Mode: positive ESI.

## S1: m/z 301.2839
MZ:55.0544; I:28; annotation:C4H7+
MZ:69.0700; I:50; annotation:C5H9+
MZ:86.0960; I:100; annotation:C5H12N+
MZ:87.0992; I:18
MZ:103.1233; I:34; annotation:C5H15N2+ loss of C12H22O2
MZ:111.0807; I:18; annotation:C7H11O+ loss of C10H26N2O
MZ:112.0772; I:20
MZ:129.1023; I:25; annotation:C6H13N2O+ loss of C11H24O
MZ:131.0863; I:15; annotation:C10H11+ loss of C7H26N2O2
MZ:145.0742; I:12
MZ:162.0335; I:15
MZ:184.0754; I:14
MZ:266.2473; I:38; annotation:C17H32NO+ loss of H2O + NH3
MZ:283.2760; I:18
Assignment: Ion C17H37N2O2+, likely [M+H]+ of C17H36N2O2; structure open. Retention time: 698 s.

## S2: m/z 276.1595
MZ:77.0386; I:8; annotation:C6H5+ loss of C10H17NO3
MZ:129.0707; I:10; annotation:C10H9+ loss of C6H13NO3
MZ:130.0653; I:19; annotation:C9H8N+ loss of C7H14O3
MZ:154.0632; I:9
MZ:156.0821; I:20
MZ:157.0824; I:14
MZ:158.0612; I:15
MZ:159.0691; I:40
MZ:160.0764; I:10; annotation:C10H10NO+ loss of C6H12O2
MZ:183.0695; I:22
MZ:184.0746; I:9
MZ:258.1482; I:100; annotation:C16H20NO2+ loss of H2O
MZ:259.1528; I:11
MZ:276.1566; I:30; annotation:C16H22NO3+ precursor
Assignment: Ion formula C16H22NO3+; adduct and structure open. Retention time: 678 s.

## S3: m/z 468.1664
MZ:343.0829; I:88; annotation:C14H16N4NaO3S+ loss of C7H11NO
MZ:344.0868; I:12
MZ:369.0621; I:100; annotation:C15H14N4NaO4S+ loss of C6H13N
MZ:370.0639; I:23
MZ:371.0652; I:4
MZ:468.1668; I:12; annotation:C21H27N5NaO4S+ precursor
Assignment: Ion formula C21H27N5NaO4S+; adduct and structure open. Retention time: 739 s.

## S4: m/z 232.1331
MZ:77.0377; I:3; annotation:C6H5+ loss of C8H13NO2
MZ:89.0380; I:3; annotation:C7H5+ loss of C7H13NO2
MZ:91.0538; I:6; annotation:C7H7+ loss of C7H11NO2
MZ:103.0540; I:3; annotation:C8H7+ loss of C6H11NO2
MZ:105.0705; I:3; annotation:C8H9+ loss of C6H9NO2
MZ:130.0651; I:11; annotation:C9H8N+ loss of C5H10O2
MZ:144.0447; I:6; annotation:C9H6NO+ loss of C5H12O
MZ:158.0594; I:4; annotation:C10H8NO+ loss of C4H10O
MZ:159.0678; I:31; annotation:C10H9NO+•
MZ:162.0545; I:12; annotation:C9H8NO2+ loss of C5H10
MZ:172.0760; I:9; annotation:C11H10NO+ loss of C3H8O
MZ:186.0918; I:7; annotation:C12H12NO+ loss of C2H6O
MZ:191.0838; I:4
MZ:232.1332; I:100; annotation:C14H18NO2+ precursor
Assignment: Ion C14H18NO2+, likely [M+H]+ of C14H17NO2; structure open. Retention time: 681 s.
Ranked candidates for C14H17NO2 [M+H]+: 1-hydroxy-2-pentylquinolin-4-one, CCCCCc1cc(=O)c2ccccc2n1O: 0.33; other: 0.67

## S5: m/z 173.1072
MZ:77.0380; I:14; annotation:C6H5+ loss of C5H8N2
MZ:78.0331; I:10; annotation:C5H4N+ loss of C6H9N
MZ:79.0608; I:14
MZ:80.0493; I:16; annotation:C5H6N+ loss of C6H7N
MZ:91.0545; I:25; annotation:C7H7+ loss of C4H6N2
MZ:105.0562; I:13
MZ:116.0520; I:11
MZ:117.0582; I:17; annotation:C8H7N+•
MZ:118.0663; I:9
MZ:130.0660; I:10; annotation:C9H8N+ loss of C2H5N
MZ:144.0709; I:11
MZ:144.0789; I:13
MZ:154.9860; I:10
MZ:173.1069; I:100; annotation:C11H13N2+ precursor
Assignment: Ion formula C11H13N2+; adduct and structure open. Retention time: 685 s.

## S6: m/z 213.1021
MZ:70.0658; I:14; annotation:C4H8N+ loss of C9H5NO
MZ:84.9585; I:8
MZ:89.0440; I:9
MZ:123.0899; I:8
MZ:130.0656; I:11; annotation:C9H8N+ loss of C4H5NO
MZ:141.0017; I:9
MZ:141.0708; I:12; annotation:C11H9+ loss of C2H4N2O
MZ:144.0815; I:27; annotation:C10H10N+ loss of C3H3NO
MZ:153.0483; I:10
MZ:155.0600; I:8; annotation:C10H7N2+ loss of C3H6O
MZ:169.0776; I:37
MZ:170.0844; I:88; annotation:C11H10N2+•
MZ:198.0778; I:15
MZ:213.1014; I:100; annotation:C13H13N2O+ precursor
Assignment: Ion C13H13N2O+, likely [M+H]+ of C13H12N2O; structure open. Retention time: 717 s.
Ranked candidates for C13H12N2O [M+H]+: Harmine, COc1ccc2c(c1)[nH]c1c(C)nccc12: 0.43; 6-Methoxyharman, COc1ccc2[nH]c3c(C)nccc3c2c1: 0.09; 7-methoxy-1-methyl-2H-pyrido[3,4-b]indole, COc1ccc2c3cc[nH]c(C)c-3nc2c1: 0.03; other: 0.45

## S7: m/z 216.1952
MZ:54.0093; I:5
MZ:57.0692; I:6; annotation:C4H9+ loss of C8H17NO2
MZ:80.9474; I:5
MZ:83.0851; I:6; annotation:C6H11+ loss of C6H15NO2
MZ:90.0575; I:5
MZ:97.1004; I:15; annotation:C7H13+ loss of C5H13NO2
MZ:105.0325; I:4
MZ:107.0884; I:6
MZ:120.0810; I:7
MZ:144.0797; I:4
MZ:149.0209; I:5
MZ:168.9603; I:8
MZ:170.1912; I:100; annotation:C11H24N+ loss of CH2O2
MZ:171.1932; I:22
Assignment: Ion C12H26NO2+, likely [M+H]+ of C12H25NO2; structure open. Retention time: 695 s.

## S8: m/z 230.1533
MZ:65.0399; I:2
MZ:68.0126; I:4; annotation:C3H2NO+ loss of C12H18
MZ:86.0991; I:1
MZ:92.0498; I:1; annotation:C6H6N+ loss of C9H14O
MZ:120.0450; I:5; annotation:C7H6NO+ loss of C8H14
MZ:130.0650; I:9; annotation:C9H8N+ loss of C6H12O
MZ:131.0710; I:2
MZ:144.0455; I:2
MZ:158.0605; I:9; annotation:C10H8NO+ loss of C5H12
MZ:159.0681; I:28; annotation:C10H9NO+•
MZ:160.0704; I:5
MZ:172.0759; I:12; annotation:C11H10NO+ loss of C4H10
MZ:173.0797; I:3
MZ:230.1536; I:100; annotation:C15H20NO+ precursor
Assignment: Ion C15H20NO+, likely [M+H]+ of C15H19NO; structure open. Retention time: 725 s.
Ranked candidates for C15H19NO [M+H]+: 2-hexyl-1H-quinolin-4-one, CCCCCCc1cc(=O)c2ccccc2[nH]1 (in silico): 0.19; 2-(2,3-dimethylbutyl)quinoline-4-one, CC(C)C(C)Cc1cc(=O)c2ccccc2[nH]1: 0.05; 2-(4-methylpentan-2-yl)-1H-quinolin-4-one, CC(C)CC(C)c1cc(=O)c2ccccc2[nH]1: 0.04; other: 0.72

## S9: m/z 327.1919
MZ:69.0683; I:10
MZ:70.0652; I:73; annotation:C4H8N+
MZ:86.0959; I:62; annotation:C5H12N+
MZ:94.0673; I:9
MZ:111.0801; I:10; annotation:C7H11O+
MZ:116.0709; I:100; annotation:C5H10NO2+
MZ:117.0739; I:19
MZ:120.0468; I:10
MZ:157.1397; I:11
MZ:173.0426; I:14
MZ:184.1331; I:56; annotation:C10H18NO2+ loss of C6H9NO3
MZ:190.0356; I:13
MZ:241.1301; I:9
MZ:265.0581; I:9
Assignment: Ion C16H27N2O5+, likely [M+H]+ of C16H26N2O5; structure open. Retention time: 690 s.

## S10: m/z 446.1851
MZ:93.0445; I:37; annotation:C5H5N2+
MZ:100.1120; I:61; annotation:C6H14N+
MZ:103.0543; I:27; annotation:C8H7+
MZ:120.0559; I:12; annotation:C6H6N3+
MZ:121.0396; I:12; annotation:C6H5N2O+
MZ:131.0607; I:21; annotation:C8H7N2+
MZ:150.0663; I:9; annotation:C7H8N3O+
MZ:167.0160; I:89; annotation:C8H7O2S+
MZ:256.1080; I:11
MZ:286.0643; I:37; annotation:C14H12N3O2S+ loss of C7H16N2O2
MZ:304.0749; I:52; annotation:C14H14N3O3S+ loss of C7H14N2O
MZ:321.1016; I:100; annotation:C14H17N4O3S+ loss of C7H11NO
MZ:322.1046; I:13
MZ:347.0811; I:20; annotation:C15H15N4O4S+ loss of C6H13N
Assignment: Ion C21H28N5O4S+, likely [M+H]+ of C21H27N5O4S; structure open. Retention time: 739 s.

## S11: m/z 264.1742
MZ:91.0540; I:84; annotation:C7H7+ benzyl/tropylium
MZ:105.0698; I:68; annotation:C8H9+ loss of C11H13N
MZ:115.0543; I:13; annotation:C9H7+ loss of C10H15N
MZ:117.0699; I:66; annotation:C9H9+ loss of C10H13N
MZ:155.0856; I:21; annotation:C12H11+ loss of C7H11N
MZ:178.0777; I:21; annotation:C14H10+•
MZ:191.0854; I:48; annotation:C15H11+ loss of C4H11N
MZ:202.0778; I:14
MZ:203.0849; I:16
MZ:205.1009; I:17; annotation:C16H13+ from *C=C1c2ccccc2CCc2ccccc21
MZ:218.1087; I:14; annotation:C17H14+•
MZ:233.1323; I:100; annotation:C18H17+ loss of CH5N
MZ:234.1355; I:18
MZ:264.1743; I:31; annotation:C19H22N+ precursor
Assignment: [M+H]+ of Nortriptyline (C19H21N); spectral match. CNCCC=C1c2ccccc2CCc2ccccc21. Retention time: 678 s.

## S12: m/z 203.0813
MZ:77.0382; I:11; annotation:C6H5+ loss of C5H6N2O2
MZ:84.9646; I:11
MZ:89.0409; I:13
MZ:98.0141; I:11
MZ:105.0478; I:17
MZ:108.0690; I:14; annotation:C6H8N2+•
MZ:115.0552; I:13; annotation:C9H7+ loss of C2H4N2O2
MZ:128.1055; I:11
MZ:130.0386; I:19
MZ:130.0644; I:42; annotation:C9H8N+ loss of C2H3NO2
MZ:130.0746; I:15
MZ:183.0878; I:10
MZ:185.0711; I:100; annotation:C11H9N2O+ loss of H2O
MZ:203.0801; I:26; annotation:C11H11N2O2+ precursor
Assignment: Ion C11H11N2O2+, likely [M+H]+ of C11H10N2O2; structure open. Retention time: 705 s.
Ranked candidates for C11H10N2O2 [M+H]+: Vasicinone, O=c1c2ccccc2nc2n1CCC2O: 0.43; other: 0.57

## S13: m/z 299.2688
MZ:69.0694; I:13; annotation:C5H9+
MZ:86.0961; I:100; annotation:C5H12N+
MZ:103.1233; I:84; annotation:C5H15N2+ loss of C12H20O2
MZ:104.1259; I:7
MZ:197.1532; I:48; annotation:C12H21O2+ loss of C5H14N2
MZ:198.1552; I:7
MZ:299.2695; I:8; annotation:C17H35N2O2+ precursor
Assignment: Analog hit: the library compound | CCCCCCCCCC(=O)NCCCCCN | [M+H]+ | delta +42.0106 | +C2H2O. That gives C17H34N2O2 ([M+H]+). Treat the relationship as a lead only. Retention time: 715 s.

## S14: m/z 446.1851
MZ:93.0448; I:55; annotation:C5H5N2+
MZ:100.1123; I:59; annotation:C6H14N+
MZ:103.0542; I:42; annotation:C8H7+
MZ:120.0559; I:20; annotation:C6H6N3+
MZ:121.0402; I:13; annotation:C6H5N2O+
MZ:131.0609; I:33; annotation:C8H7N2+
MZ:150.0659; I:13; annotation:C7H8N3O+
MZ:167.0164; I:100; annotation:C8H7O2S+
MZ:286.0644; I:38; annotation:C14H12N3O2S+ loss of C7H16N2O2
MZ:304.0759; I:48; annotation:C14H14N3O3S+ loss of C7H14N2O
MZ:305.0782; I:13
MZ:321.1019; I:92; annotation:C14H17N4O3S+ loss of C7H11NO
MZ:322.1053; I:13
MZ:347.0819; I:23; annotation:C15H15N4O4S+ loss of C6H13N
Assignment: Ion C21H28N5O4S+, likely [M+H]+ of C21H27N5O4S; structure open. Retention time: 738 s.

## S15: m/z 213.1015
MZ:78.0320; I:13
MZ:116.0624; I:11; annotation:C9H8+•
MZ:116.9348; I:11
MZ:125.9879; I:8
MZ:134.0400; I:10
MZ:140.1376; I:9
MZ:141.0494; I:8
MZ:166.0696; I:10
MZ:169.0759; I:47; annotation:C11H9N2+ loss of C2H4O
MZ:170.0838; I:22; annotation:C11H10N2+•
MZ:197.0695; I:8
MZ:198.0785; I:42; annotation:C12H10N2O+•
MZ:199.0790; I:9
MZ:213.1022; I:100; annotation:C13H13N2O+ precursor
Assignment: Ion C13H13N2O+, likely [M+H]+ of C13H12N2O; structure open. Retention time: 725 s.
Ranked candidates for C13H12N2O [M+H]+: 6-Methoxyharman, COc1ccc2[nH]c3c(C)nccc3c2c1: 0.30; Harmine, COc1ccc2c(c1)[nH]c1c(C)nccc12: 0.15; 1-ethyl-9H-pyrido[3,4-b]indol-8-ol, CCc1nccc2c1[nH]c1c(O)cccc12: 0.05; 7-methoxy-1-methyl-5H-pyrido[4,3-b]indole, COc1ccc2c(c1)[nH]c1ccnc(C)c12: 0.03; other: 0.47

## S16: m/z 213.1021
MZ:71.0692; I:9
MZ:72.0790; I:9
MZ:74.9306; I:9
MZ:120.9532; I:8
MZ:129.0655; I:8
MZ:140.0499; I:8; annotation:C10H6N+ loss of C3H7NO
MZ:144.0814; I:18; annotation:C10H10N+ loss of C3H3NO
MZ:155.0595; I:9
MZ:167.0607; I:13; annotation:C11H7N2+ loss of C2H6O
MZ:169.0753; I:38; annotation:C11H9N2+ loss of C2H4O
MZ:170.0843; I:18; annotation:C11H10N2+•
MZ:185.0721; I:16
MZ:198.0785; I:27; annotation:C12H10N2O+•
MZ:213.1028; I:100; annotation:C13H13N2O+ precursor
Assignment: Ion C13H13N2O+, likely [M+H]+ of C13H12N2O; structure open. Retention time: 688 s.
Ranked candidates for C13H12N2O [M+H]+: Harmine, COc1ccc2c(c1)[nH]c1c(C)nccc12: 0.43; 6-Methoxyharman, COc1ccc2[nH]c3c(C)nccc3c2c1: 0.10; other: 0.47

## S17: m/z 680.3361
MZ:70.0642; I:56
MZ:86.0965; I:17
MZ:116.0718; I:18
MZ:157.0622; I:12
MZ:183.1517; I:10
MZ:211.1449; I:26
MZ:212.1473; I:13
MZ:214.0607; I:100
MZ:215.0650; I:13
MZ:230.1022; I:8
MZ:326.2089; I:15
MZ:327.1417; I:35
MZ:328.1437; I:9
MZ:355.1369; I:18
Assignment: Unknown. Retention time: 707 s.

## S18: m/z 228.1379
MZ:68.0132; I:6; annotation:C3H2NO+ loss of C12H16
MZ:70.0724; I:3
MZ:116.0523; I:3
MZ:120.0440; I:10; annotation:C7H6NO+ loss of C8H12
MZ:130.0652; I:26; annotation:C9H8N+ loss of C6H10O
MZ:145.0513; I:8
MZ:158.0598; I:11; annotation:C10H8NO+ loss of C5H10
MZ:159.0676; I:56; annotation:C10H9NO+•
MZ:160.0725; I:6
MZ:172.0750; I:13; annotation:C11H10NO+ loss of C4H8
MZ:183.0682; I:6
MZ:198.0909; I:8; annotation:C13H12NO+ loss of C2H6
MZ:199.1015; I:5
MZ:228.1381; I:100; annotation:C15H18NO+ precursor
Assignment: Ion formula C15H18NO+; adduct and structure open. Retention time: 683 s.

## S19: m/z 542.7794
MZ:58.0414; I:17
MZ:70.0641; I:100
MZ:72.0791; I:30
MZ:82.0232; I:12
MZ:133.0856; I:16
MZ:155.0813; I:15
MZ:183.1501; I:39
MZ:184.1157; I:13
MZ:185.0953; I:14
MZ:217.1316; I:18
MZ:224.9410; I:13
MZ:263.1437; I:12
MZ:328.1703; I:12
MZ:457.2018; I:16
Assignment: Unknown. Retention time: 720 s.

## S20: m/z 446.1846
MZ:93.0447; I:45; annotation:C5H5N2+
MZ:100.1121; I:57; annotation:C6H14N+
MZ:103.0542; I:36; annotation:C8H7+
MZ:120.0562; I:12; annotation:C6H6N3+
MZ:121.0398; I:18; annotation:C6H5N2O+
MZ:131.0602; I:26; annotation:C8H7N2+
MZ:167.0163; I:100; annotation:C8H7O2S+
MZ:256.1080; I:11
MZ:286.0641; I:41; annotation:C14H12N3O2S+ loss of C7H16N2O2
MZ:304.0751; I:49; annotation:C14H14N3O3S+ loss of C7H14N2O
MZ:305.0776; I:10
MZ:321.1020; I:97; annotation:C14H17N4O3S+ loss of C7H11NO
MZ:322.1048; I:14
MZ:347.0813; I:18; annotation:C15H15N4O4S+ loss of C6H13N
Assignment: Ion C21H28N5O4S+, likely [M+H]+ of C21H27N5O4S; structure open. Retention time: 739 s.

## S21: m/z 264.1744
MZ:70.0648; I:14; annotation:C4H8N+ loss of C15H14
MZ:91.0542; I:77; annotation:C7H7+ benzyl/tropylium
MZ:105.0701; I:74; annotation:C8H9+ loss of C11H13N
MZ:115.0543; I:12; annotation:C9H7+ loss of C10H15N
MZ:117.0700; I:72; annotation:C9H9+ loss of C10H13N
MZ:129.0696; I:13; annotation:C10H9+ loss of C9H13N
MZ:155.0861; I:20; annotation:C12H11+ loss of C7H11N
MZ:178.0779; I:19; annotation:C14H10+•
MZ:191.0855; I:41; annotation:C15H11+ loss of C4H11N
MZ:205.1010; I:20; annotation:C16H13+ from *C=C1c2ccccc2CCc2ccccc21
MZ:218.1093; I:16; annotation:C17H14+•
MZ:233.1325; I:100; annotation:C18H17+ loss of CH5N
MZ:234.1364; I:15
MZ:264.1753; I:26; annotation:C19H22N+ precursor
Assignment: Putatively Nortriptyline (C19H21N, [M+H]+): CNCCC=C1c2ccccc2CCc2ccccc21. Retention time: 677 s.

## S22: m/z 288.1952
MZ:86.0963; I:6; annotation:C5H12N+
MZ:116.0699; I:7; annotation:C5H10NO2+ loss of C13H16
MZ:130.0657; I:21; annotation:C9H8N+ loss of C9H18O2
MZ:144.0434; I:14
MZ:158.0609; I:9; annotation:C10H8NO+ loss of C8H18O
MZ:159.0684; I:69; annotation:C10H9NO+•
MZ:172.0752; I:26; annotation:C11H10NO+ loss of C7H16O
MZ:183.0667; I:6
MZ:184.0766; I:17
MZ:198.0942; I:13
MZ:223.1542; I:9
MZ:270.1848; I:100; annotation:C18H24NO+ loss of H2O
MZ:271.1876; I:28
MZ:288.1959; I:28; annotation:C18H26NO2+ precursor
Assignment: Ion formula C18H26NO2+; adduct and structure open. Retention time: 703 s.

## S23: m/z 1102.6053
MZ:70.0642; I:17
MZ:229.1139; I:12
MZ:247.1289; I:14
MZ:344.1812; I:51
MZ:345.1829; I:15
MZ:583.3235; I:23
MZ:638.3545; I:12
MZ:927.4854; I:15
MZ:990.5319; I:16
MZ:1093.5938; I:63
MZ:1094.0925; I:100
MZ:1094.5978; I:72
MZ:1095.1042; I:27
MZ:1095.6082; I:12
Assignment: No annotation. Retention time: 685 s.

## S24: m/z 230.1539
MZ:84.0808; I:2; annotation:C5H10N+ loss of C10H10O
MZ:105.0460; I:2
MZ:114.0517; I:2
MZ:120.0451; I:3; annotation:C7H6NO+ loss of C8H14
MZ:121.0638; I:2
MZ:121.1002; I:2
MZ:130.0660; I:9; annotation:C9H8N+ loss of C6H12O
MZ:131.0700; I:2
MZ:144.0813; I:2; annotation:C10H10N+ loss of C5H10O
MZ:159.0679; I:17; annotation:C10H9NO+•
MZ:160.0710; I:3
MZ:172.0750; I:11; annotation:C11H10NO+ loss of C4H10
MZ:185.0796; I:4
MZ:230.1540; I:100; annotation:C15H20NO+ precursor
Assignment: Ion C15H20NO+, likely [M+H]+ of C15H19NO; structure open. Retention time: 718 s.
Ranked candidates for C15H19NO [M+H]+: 2-hexyl-1H-quinolin-4-one, CCCCCCc1cc(=O)c2ccccc2[nH]1 (in silico): 0.11; 2-(2,3-dimethylbutyl)quinoline-4-one, CC(C)C(C)Cc1cc(=O)c2ccccc2[nH]1: 0.07; other: 0.82

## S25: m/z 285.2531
MZ:55.0540; I:33; annotation:C4H7+
MZ:57.0338; I:16; annotation:C3H5O+
MZ:72.0807; I:100; annotation:C4H10N+
MZ:89.1068; I:36; annotation:C4H13N2+ loss of C12H20O2
MZ:98.0595; I:10; annotation:C5H8NO+ loss of C11H25NO
MZ:114.0905; I:10; annotation:C6H12NO+ loss of C10H21NO
MZ:119.0015; I:13
MZ:149.0961; I:13; annotation:C10H13O+ loss of C6H20N2O
MZ:169.0705; I:13
MZ:197.1533; I:57; annotation:C12H21O2+ loss of C4H12N2
MZ:206.1188; I:13
MZ:268.2285; I:28; annotation:C16H30NO2+ loss of NH3
MZ:269.2309; I:11
MZ:285.2489; I:10
Assignment: Ion C16H33N2O2+, likely [M+H]+ of C16H32N2O2; structure open. Retention time: 699 s.
Ranked candidates for C16H32N2O2 [M+H]+: CCCCCCCCCC(=O)CC(=O)NCCCCN (in silico): 0.22; other: 0.78

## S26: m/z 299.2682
MZ:57.0695; I:4; annotation:C4H9+
MZ:69.0691; I:17; annotation:C5H9+
MZ:86.0957; I:100; annotation:C5H12N+
MZ:87.0994; I:5
MZ:103.1234; I:42; annotation:C5H15N2+ loss of C12H20O2
MZ:129.1039; I:4
MZ:197.1527; I:34
MZ:198.1560; I:8
MZ:282.2437; I:4; annotation:C17H32NO2+ loss of NH3
MZ:299.2682; I:6; annotation:C17H35N2O2+ precursor
Assignment: Ion C17H35N2O2+, likely [M+H]+ of C17H34N2O2; structure open. Retention time: 713 s.
Ranked candidates for C17H34N2O2 [M+H]+: CCCCCCCCCC(=O)CC(=O)NCCCCCN (in silico): 0.18; other: 0.82

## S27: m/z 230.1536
MZ:69.0152; I:2
MZ:92.0482; I:3
MZ:92.0628; I:2
MZ:120.0441; I:5; annotation:C7H6NO+ loss of C8H14
MZ:129.0559; I:2
MZ:130.0658; I:20; annotation:C9H8N+ loss of C6H12O
MZ:131.0714; I:2
MZ:158.0604; I:10; annotation:C10H8NO+ loss of C5H12
MZ:159.0676; I:27; annotation:C10H9NO+•
MZ:160.0715; I:8
MZ:172.0755; I:20; annotation:C11H10NO+ loss of C4H10
MZ:185.0818; I:4
MZ:186.0896; I:2
MZ:230.1537; I:100; annotation:C15H20NO+ precursor
Assignment: Ion C15H20NO+, likely [M+H]+ of C15H19NO; structure open. Retention time: 715 s.
Ranked candidates for C15H19NO [M+H]+: 2-hexyl-1H-quinolin-4-one, CCCCCCc1cc(=O)c2ccccc2[nH]1 (in silico): 0.19; 2-(2,3-dimethylbutyl)quinoline-4-one, CC(C)C(C)Cc1cc(=O)c2ccccc2[nH]1: 0.05; 2-(4-methylpentan-2-yl)-1H-quinolin-4-one, CC(C)CC(C)c1cc(=O)c2ccccc2[nH]1: 0.04; other: 0.72

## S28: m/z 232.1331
MZ:55.0542; I:3; annotation:C4H7+ loss of C10H11NO2
MZ:91.0545; I:5; annotation:C7H7+ loss of C7H11NO2
MZ:116.0512; I:4
MZ:120.0458; I:3
MZ:130.0659; I:11; annotation:C9H8N+ loss of C5H10O2
MZ:144.0450; I:5; annotation:C9H6NO+ loss of C5H12O
MZ:158.0608; I:6; annotation:C10H8NO+ loss of C4H10O
MZ:159.0679; I:31; annotation:C10H9NO+•
MZ:160.0707; I:2
MZ:162.0550; I:13; annotation:C9H8NO2+ loss of C5H10
MZ:172.0760; I:6; annotation:C11H10NO+ loss of C3H8O
MZ:175.0637; I:2
MZ:186.0918; I:5; annotation:C12H12NO+ loss of C2H6O
MZ:232.1333; I:100; annotation:C14H18NO2+ precursor
Assignment: Ion C14H18NO2+, likely [M+H]+ of C14H17NO2; structure open. Likely class: Quinolines and derivatives. Retention time: 681 s.
Ranked candidates for C14H17NO2 [M+H]+: 1-hydroxy-2-pentylquinolin-4-one, CCCCCc1cc(=O)c2ccccc2n1O: 0.33; other: 0.67

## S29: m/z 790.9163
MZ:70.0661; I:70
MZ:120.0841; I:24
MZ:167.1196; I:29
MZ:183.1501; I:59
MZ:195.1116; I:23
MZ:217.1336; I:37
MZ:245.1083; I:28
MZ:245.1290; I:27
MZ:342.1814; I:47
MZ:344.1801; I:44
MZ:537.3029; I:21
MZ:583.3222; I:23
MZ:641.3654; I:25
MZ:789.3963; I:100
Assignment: Unassigned. Retention time: 681 s.

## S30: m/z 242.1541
MZ:87.9957; I:12
MZ:92.0612; I:10; annotation:C7H8+•
MZ:97.0639; I:10; annotation:C6H9O+ loss of C10H11N
MZ:105.0338; I:10; annotation:C7H5O+ loss of C9H15N
MZ:106.0369; I:15
MZ:130.0660; I:27; annotation:C9H8N+ loss of C7H12O
MZ:143.0746; I:9
MZ:144.0475; I:13
MZ:146.0555; I:12
MZ:158.0617; I:11
MZ:159.0697; I:18
MZ:172.0759; I:75; annotation:C11H10NO+ loss of C5H10
MZ:173.0854; I:10
MZ:242.1543; I:100; annotation:C16H20NO+ precursor
Assignment: Ion formula C16H20NO+; adduct and structure open. Retention time: 729 s.

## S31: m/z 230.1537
MZ:115.0549; I:2; annotation:C9H7+ loss of C6H13NO
MZ:120.0464; I:2
MZ:130.0656; I:14; annotation:C9H8N+ loss of C6H12O
MZ:131.0733; I:3; annotation:C9H9N+•
MZ:144.0445; I:1; annotation:C9H6NO+ loss of C6H14
MZ:158.0595; I:3; annotation:C10H8NO+ loss of C5H12
MZ:159.0675; I:20; annotation:C10H9NO+•
MZ:160.0721; I:5
MZ:172.0752; I:11; annotation:C11H10NO+ loss of C4H10
MZ:173.0804; I:2
MZ:184.0745; I:1
MZ:185.0776; I:1
MZ:186.0867; I:3
MZ:230.1536; I:100; annotation:C15H20NO+ precursor
Assignment: Ion C15H20NO+, likely [M+H]+ of C15H19NO; structure open. Retention time: 716 s.
Ranked candidates for C15H19NO [M+H]+: 2-hexyl-1H-quinolin-4-one, CCCCCCc1cc(=O)c2ccccc2[nH]1 (in silico): 0.19; 2-(2,3-dimethylbutyl)quinoline-4-one, CC(C)C(C)Cc1cc(=O)c2ccccc2[nH]1: 0.05; 2-(4-methylpentan-2-yl)-1H-quinolin-4-one, CC(C)CC(C)c1cc(=O)c2ccccc2[nH]1: 0.04; other: 0.72

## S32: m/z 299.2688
MZ:57.0694; I:5; annotation:C4H9+
MZ:69.0691; I:16; annotation:C5H9+
MZ:71.0119; I:6; annotation:C3H3O2+
MZ:86.0961; I:100; annotation:C5H12N+
MZ:87.0988; I:5
MZ:103.1231; I:77; annotation:C5H15N2+ loss of C12H20O2
MZ:112.0748; I:5; annotation:C6H10NO+ loss of C11H25NO
MZ:197.1532; I:31; annotation:C12H21O2+ loss of C5H14N2
MZ:299.2687; I:11; annotation:C17H35N2O2+ precursor
Assignment: Ion C17H35N2O2+, likely [M+H]+ of C17H34N2O2; structure open. Retention time: 715 s.
Ranked candidates for C17H34N2O2 [M+H]+: CCCCCCCCCC(=O)CC(=O)NCCCCCN (in silico): 0.18; other: 0.82

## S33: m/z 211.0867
MZ:70.0637; I:12
MZ:87.1024; I:8
MZ:98.0602; I:16
MZ:115.0536; I:65; annotation:C9H7+ loss of C4H4N2O
MZ:140.0495; I:8; annotation:C10H6N+ loss of C3H5NO
MZ:141.0534; I:10
MZ:167.0594; I:11
MZ:169.0752; I:31; annotation:C11H9N2+ loss of C2H2O
MZ:170.0823; I:13
MZ:170.9587; I:9
MZ:183.1456; I:11
MZ:193.0763; I:49; annotation:C13H9N2+ loss of H2O
MZ:194.1174; I:8
MZ:211.0865; I:100; annotation:C13H11N2O+ precursor
Assignment: Ion C13H11N2O+, likely [M+H]+ of C13H10N2O; structure open. Retention time: 738 s.
Ranked candidates for C13H10N2O [M+H]+: 1-acetyl beta carboline, CC(=O)c1nccc2c1[nH]c1ccccc12: 0.18; other: 0.82

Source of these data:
Organism: Pseudomonas aeruginosa
Mass spectrometer: timsTOF Pro
Study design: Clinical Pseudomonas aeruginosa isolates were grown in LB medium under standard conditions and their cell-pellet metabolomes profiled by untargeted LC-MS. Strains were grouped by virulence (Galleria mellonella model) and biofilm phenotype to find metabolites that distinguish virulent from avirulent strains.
Extract: methanol
Time: grown to OD600 about 2
Material: bacterial cell pellet
Strain: isolate ESP088
Method: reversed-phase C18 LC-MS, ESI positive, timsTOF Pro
Medium: LB medium
Study: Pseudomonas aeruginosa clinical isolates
